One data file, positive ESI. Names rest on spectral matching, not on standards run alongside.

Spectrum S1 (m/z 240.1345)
big peaks (>20%):
129.1026 [C6H13N2O+]; 127.0869 [C6H11N2O+]; 115.0870 [C5H11N2O+]; 98.0968 [C6H12N+]; 84.0449 [C4H6NO+]; 72.0812 [C4H10N+]; 70.0656 [C4H8N+]
mid-size peaks (5-20%):
240.1336 [C11H18N3O3+ (precursor)]; 195.1137 [C10H15N2O2+]; 169.0608 [C7H9N2O3+]; 139.0872 [C7H11N2O+]; 126.0553 [C6H8NO2+]; 86.0966 [C5H12N+]; 84.0809 [C5H10N+]
Result: Composition C11H18N3O3+; not identified further. Retention 0.8 min.

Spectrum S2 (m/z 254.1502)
big peaks (>20%):
254.1501 [C12H20N3O3+ (precursor)]; 195.1135 [C10H15N2O2+]; 140.0712 [C7H10NO2+]; 112.0760 [C6H10NO+]; 70.0655 [C4H8N+]
mid-size peaks (5-20%):
236.1401 [C12H18N3O2+]; 226.1552 [C11H20N3O2+]; 209.1287 [C11H17N2O2+]; 179.0820 [C9H11N2O2+]; 151.0871 [C8H11N2O+]; 125.0713 [C6H9N2O+]; 115.0870 [C5H11N2O+]; 84.0808 [C5H10N+]; 72.0813 [C4H10N+]
Result: Ion C12H20N3O3+, likely [M+H]+ of C12H19N3O3; structure open. Likely class: Carboxylic acids and derivatives. Retention 0.8 min.
Chance of each structure for C12H19N3O3 [M+H]+: CC(=O)N1CCCC1C(=O)N1CCCC1C(N)=O, p=0.49; CC=C(NC(=O)C1CCCN1C(C)=O)C(=O)NC, p=0.03; not listed, p=0.48

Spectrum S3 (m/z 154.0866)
big peaks (>20%):
138.0554 [C7H8NO2+]
mid-size peaks (5-20%):
154.0867 [C8H12NO2+ (precursor)]; 138.0918; 136.0760 [C8H10NO+]; 126.0918 [C7H12NO+]; 113.0712; 110.0603 [C6H8NO+]; 96.0445 [C5H6NO+]; 86.0966; 84.0809 [C5H10N+]; 70.0654 [C4H8N+]
small peaks (<5%):
139.0585; 137.1078; 112.0758
Result: Composition C8H12NO2+; not identified further. Retention 0.8 min.

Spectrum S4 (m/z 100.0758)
big peaks (>20%):
84.0811; 74.0968; 60.0813; 57.0704 [C4H9+]
mid-size peaks (5-20%):
85.0650; 84.9600; 84.0527; 84.0446 [C4H6NO+]; 74.0604 [C3H8NO+]; 73.0526; 72.0813 [C4H10N+]; 60.0449 [C2H6NO+]; 58.0657 [C3H8N+]; 56.9654
Result: Composition C5H10NO+; not identified further. Retention 0.8 min.
Chance of each structure: Butyl isocyanate, CCCCN=C=O as [M+H]+, p=0.15; Cyclopentenone, O=C1C=CCC1 as [M+NH4]+, p=0.04; not listed, p=0.81

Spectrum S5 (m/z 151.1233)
big peaks (>20%):
151.1233 [C9H15N2+ (precursor)]
mid-size peaks (5-20%):
134.0968 [C9H12N+]
small peaks (<5%):
128.0195; 123.0914 [C7H11N2+]; 123.0607; 110.0089; 108.0809 [C7H10N+]; 54.9314; 52.9389
Result: Composition C9H15N2+; not identified further. Retention 0.8 min.

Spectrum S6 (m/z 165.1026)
big peaks (>20%):
165.1025 [C9H13N2O+ (precursor)]
small peaks (<5%):
147.0916 [C9H11N2+]; 147.0552; 137.1078 [C8H13N2+]; 137.0709 [C7H9N2O+]; 120.0809 [C8H10N+]; 117.9260; 108.0813 [C7H10N+]; 106.0653 [C7H8N+]
Result: Composition C9H13N2O+; not identified further. Possibly formed in the source. Retention 0.8 min.

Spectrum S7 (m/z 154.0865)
big peaks (>20%):
154.0868 [C8H12NO2+ (precursor)]; 138.0552 [C7H8NO2+]; 136.0764 [C8H10NO+]; 126.0917 [C7H12NO+]; 122.0968; 112.0759 [C6H10NO+]; 86.0965; 84.0810 [C5H10N+]
mid-size peaks (5-20%):
137.0600 [C8H9O2+]; 113.0711; 110.0603 [C6H8NO+]; 96.0444 [C5H6NO+]; 81.0703 [C6H9+]; 70.0657 [C4H8N+]
Result: Composition C8H12NO2+; not identified further. Retention 0.8 min.

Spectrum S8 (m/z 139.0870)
big peaks (>20%):
139.0869 [C7H11N2O+ (precursor)]; 112.0761 [C6H10NO+]; 96.0809 [C6H10N+]; 70.0655 [C4H8N+]
mid-size peaks (5-20%):
122.0970; 122.0602 [C7H8NO+]; 98.0604 [C5H8NO+]; 97.0763 [C5H9N2+]; 94.0652 [C6H8N+]; 82.0654 [C5H8N+]; 69.0702 [C5H9+]
small peaks (<5%):
80.0499 [C5H6N+]; 67.0547 [C5H7+]; 55.0547 [C4H7+]
Result: Composition C7H11N2O+; not identified further. Retention 0.8 min.

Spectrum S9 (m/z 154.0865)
big peaks (>20%):
139.0870; 138.0915; 138.0554 [C7H8NO2+]; 128.1183; 86.0966
mid-size peaks (5-20%):
139.0587; 137.1077; 129.1027; 114.0919; 113.0713; 110.0601 [C6H8NO+]; 96.0810 [C6H10N+]; 96.0448 [C5H6NO+]; 70.0656 [C4H8N+]
Result: Composition C8H12NO2+; not identified further. Retention 0.8 min.

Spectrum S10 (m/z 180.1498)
big peaks (>20%):
180.1499 [C10H18N3+ (precursor)]; 111.0919 [C6H11N2+]
mid-size peaks (5-20%):
70.0655 [C4H8N+]
small peaks (<5%):
163.1232; 162.0547; 153.1017; 136.0762; 134.0970; 112.0953; 106.0656; 94.0652
Result: Composition C10H18N3+; not identified further. Retention 0.8 min.

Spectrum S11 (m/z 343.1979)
big peaks (>20%):
173.0925 [C7H13N2O3+]; 169.1338 [C9H17N2O+]; 163.0755 [C10H11O2+]; 155.0818 [C7H11N2O2+]; 127.0869 [C6H11N2O+]; 105.0338 [C7H5O+]; 86.0966 [C5H12N+]; 70.0655 [C4H8N+]
mid-size peaks (5-20%):
197.1294 [C10H17N2O2+]; 187.1082 [C8H15N2O3+]; 183.0768 [C8H11N2O3+]; 129.1027 [C6H13N2O+]; 116.0708 [C5H10NO2+]; 72.0811 [C4H10N+]
Result: Ion C15H27N4O5+, likely [M+H]+ of C15H26N4O5; structure open. Retention 0.8 min.

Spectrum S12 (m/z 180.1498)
big peaks (>20%):
180.1499 [C10H18N3+ (precursor)]; 111.0919 [C6H11N2+]
mid-size peaks (5-20%):
112.0953; 70.0655 [C4H8N+]
small peaks (<5%):
178.1342; 137.0715; 94.0653 [C6H8N+]; 71.0689
Result: Composition C10H18N3+; not identified further. Retention 0.9 min.

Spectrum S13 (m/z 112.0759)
big peaks (>20%):
58.0293 [C2H4NO+]
mid-size peaks (5-20%):
96.0811; 72.9375; 72.0811; 72.0446 [C3H6NO+]; 70.0654 [C4H8N+]; 57.0704 [C4H9+]; 55.0547 [C4H7+]
small peaks (<5%):
97.0648; 86.0604; 69.0702; 68.0498 [C4H6N+]; 58.0655; 57.0340
Result: Composition C6H10NO+; not identified further. Retention 0.9 min.

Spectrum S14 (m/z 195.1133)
big peaks (>20%):
179.1184; 152.1073 [C9H14NO+]; 98.0602 [C5H8NO+]; 84.0811 [C5H10N+]; 70.0655 [C4H8N+]
mid-size peaks (5-20%):
180.1020; 178.0865 [C10H12NO2+]; 166.0864 [C9H12NO2+]; 155.0819 [C7H11N2O2+]; 152.0710 [C8H10NO2+]; 151.0871 [C8H11N2O+]; 138.0920 [C8H12NO+]; 110.0605 [C6H8NO+]; 71.0688
Result: Best ion formula, uncertain: C10H15N2O2+. Retention 0.9 min.

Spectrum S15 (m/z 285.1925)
big peaks (>20%):
183.1498 [C10H19N2O+]; 129.1026; 86.0966 [C5H12N+]; 70.0655 [C4H8N+]
mid-size peaks (5-20%):
211.1446 [C11H19N2O2+]; 188.1405 [C8H18N3O2+]; 184.1530; 173.0927; 155.0820; 127.0869; 116.0710; 115.0871; 84.0812; 72.0811
Result: Formula C13H24N4O3, ion [M+H]+. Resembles Melanostatin (CC(C)CC(NC(=O)C1CCCN1)C(=O)NCC(N)=O) but not peak for peak; possibly an isomer. Retention 0.9 min.

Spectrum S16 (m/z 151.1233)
big peaks (>20%):
151.1232 [C9H15N2+ (precursor)]; 134.0968 [C9H12N+]
mid-size peaks (5-20%):
128.0194; 123.0917 [C7H11N2+]; 110.0092
small peaks (<5%):
134.0603; 124.0758; 117.0703; 108.0810 [C7H10N+]; 100.0243; 96.0810 [C6H10N+]; 82.0142; 80.0496 [C5H6N+]; 68.9827
Result: Composition C9H15N2+; not identified further. Retention 0.9 min.

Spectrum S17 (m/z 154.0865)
big peaks (>20%):
154.0866 [C8H12NO2+ (precursor)]; 136.0760 [C8H10NO+]; 126.0917 [C7H12NO+]; 84.0810 [C5H10N+]
mid-size peaks (5-20%):
94.0651 [C6H8N+]; 70.0657 [C4H8N+]
small peaks (<5%):
137.0793; 112.0760; 110.0602; 91.1031; 67.0544; 56.0500
Result: Composition C8H12NO2+; not identified further. Retention 0.9 min.

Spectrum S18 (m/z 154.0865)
big peaks (>20%):
138.0917; 114.0917; 86.0967
mid-size peaks (5-20%):
138.0552 [C7H8NO2+]; 128.1187; 114.0552 [C5H8NO2+]; 112.0759 [C6H10NO+]; 110.0602 [C6H8NO+]; 98.0601 [C5H8NO+]; 97.0647 [C6H9O+]; 95.0857 [C7H11+]; 85.0841; 84.0809 [C5H10N+]; 70.0654 [C4H8N+]
Result: Composition C8H12NO2+; not identified further. Retention 0.9 min.

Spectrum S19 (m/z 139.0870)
big peaks (>20%):
139.0870 [C7H11N2O+ (precursor)]
mid-size peaks (5-20%):
112.0760 [C6H10NO+]; 94.0651 [C6H8N+]; 82.0653 [C5H8N+]
small peaks (<5%):
122.0601 [C7H8NO+]; 121.0760 [C7H9N2+]; 111.0917 [C6H11N2+]; 104.8475; 98.0605 [C5H8NO+]; 97.0763 [C5H9N2+]; 84.0809 [C5H10N+]; 83.0605 [C4H7N2+]; 80.0497 [C5H6N+]; 70.0655 [C4H8N+]
Result: Composition C7H11N2O+; not identified further. Retention 0.9 min.

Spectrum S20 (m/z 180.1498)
big peaks (>20%):
180.1499 [C10H18N3+ (precursor)]; 111.0919 [C6H11N2+]; 70.0655 [C4H8N+]
mid-size peaks (5-20%):
84.0448
small peaks (<5%):
107.0557; 94.0650 [C6H8N+]; 94.0287; 73.0720; 56.0384; 52.0690
Result: Composition C10H18N3+; not identified further. Retention 0.9 min.

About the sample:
Species: Homo sapiens
Mass spectrometer: Q Exactive
Method: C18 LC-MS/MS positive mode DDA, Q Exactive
Material: tooth crown (enamel and dentin)
Treatment: peroxymonosulfate bleaching
Project: phase 3 300 human teeth samples
